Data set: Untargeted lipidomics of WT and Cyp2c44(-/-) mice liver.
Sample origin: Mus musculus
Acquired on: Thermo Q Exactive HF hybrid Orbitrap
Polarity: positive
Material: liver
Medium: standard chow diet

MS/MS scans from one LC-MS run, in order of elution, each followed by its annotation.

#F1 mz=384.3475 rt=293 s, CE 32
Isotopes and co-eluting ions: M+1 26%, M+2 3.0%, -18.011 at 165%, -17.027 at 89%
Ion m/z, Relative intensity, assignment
55.054, 6.7, C4H7+
57.070, 7.7, C4H9+
60.081, 5.9, 
67.054, 7.5, C5H7+
69.070, 29.0, C5H9+
81.070, 17.1, C6H9+
83.085, 15.7, C6H11+
85.065, 5.2, C5H9O+
95.085, 26.0, C7H11+
96.089, 5.2, 
97.065, 11.5, C6H9O+
97.101, 7.8, C7H13+
107.086, 9.7, C8H11+
109.101, 28.4, C8H13+
111.044, 8.4, C6H7O2+
111.080, 5.4, C7H11O+
111.117, 9.0, C8H15+
121.101, 10.1, 
123.080, 10.3, 
123.117, 17.6, 
125.095, 5.8, C8H13O+
135.116, 5.3, C10H15+
137.132, 9.7, C10H17+
149.132, 7.9, C11H17+
151.148, 6.8, C11H19+
348.299, 11.7, 
349.310, 100.0, C23H41O2+
367.321, 25.0, C23H43O3+
Result: Likely formula C23H42O3 ([M+NH4]+, ion C23H46NO3+).

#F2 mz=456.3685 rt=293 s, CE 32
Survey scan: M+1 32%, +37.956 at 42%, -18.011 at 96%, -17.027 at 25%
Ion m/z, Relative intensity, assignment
55.054, 15.7, C4H7+
57.070, 16.0, C4H9+
69.070, 59.2, C5H9+
72.081, 23.6, C4H10N+
81.070, 32.6, C6H9+
83.085, 32.3, C6H11+
85.028, 47.8, C4H5O2+
93.070, 16.2, C7H9+
95.085, 57.2, C7H11+
97.065, 35.2, C6H9O+
97.101, 21.2, C7H13+
99.080, 25.9, C6H11O+
107.085, 17.7, C8H11+
109.101, 100.0, C8H13+
111.080, 16.3, C7H11O+
111.116, 17.6, C8H15+
113.059, 18.2, C6H9O2+
121.101, 28.4, 
123.080, 43.5, 
123.116, 47.4, 
135.116, 17.1, C10H15+
137.096, 23.1, C9H13O+
149.132, 16.2, C11H17+
151.148, 26.0, C11H19+
155.107, 16.3, C9H15O2+
368.294, 34.1, C25H38NO+
379.320, 31.5, C24H43O3+
439.364, 32.4, 
Result: acylcarnitine; CAR 19:1;O; C26H49NO5; [M+H]+. Only the carbons, unsaturation and extra oxygens of the chain are known.

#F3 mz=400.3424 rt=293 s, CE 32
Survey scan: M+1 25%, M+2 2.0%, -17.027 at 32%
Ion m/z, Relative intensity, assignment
55.054, 8.2, C4H7+
57.070, 8.8, C4H9+
60.081, 8.3, C3H10N+
67.054, 7.3, C5H7+
69.070, 26.4, C5H9+
81.070, 11.3, C6H9+
83.085, 19.2, C6H11+
85.028, 72.1, C4H5O2+
85.065, 6.1, C5H9O+
95.085, 21.7, C7H11+
97.101, 11.8, C7H13+
99.044, 8.1, C5H7O2+
99.080, 5.5, C6H11O+
101.060, 13.3, C5H9O2+
109.101, 33.8, C8H13+
111.117, 10.5, C8H15+
113.060, 5.9, C6H9O2+
123.080, 8.4, 
123.117, 19.4, 
137.132, 11.3, C10H17+
141.091, 18.6, C8H13O2+
151.148, 8.6, C11H19+
207.210, 5.0, C15H27+
323.294, 5.3, C21H39O2+
341.268, 4.8, C20H37O4+
347.294, 5.5, C23H39O2+
383.316, 15.3, C23H43O4+
400.342, 100.0, C23H46NO4+ (precursor)
Result: Level 3: CAR 16:0 | C23H45NO4 | [M+H]+.
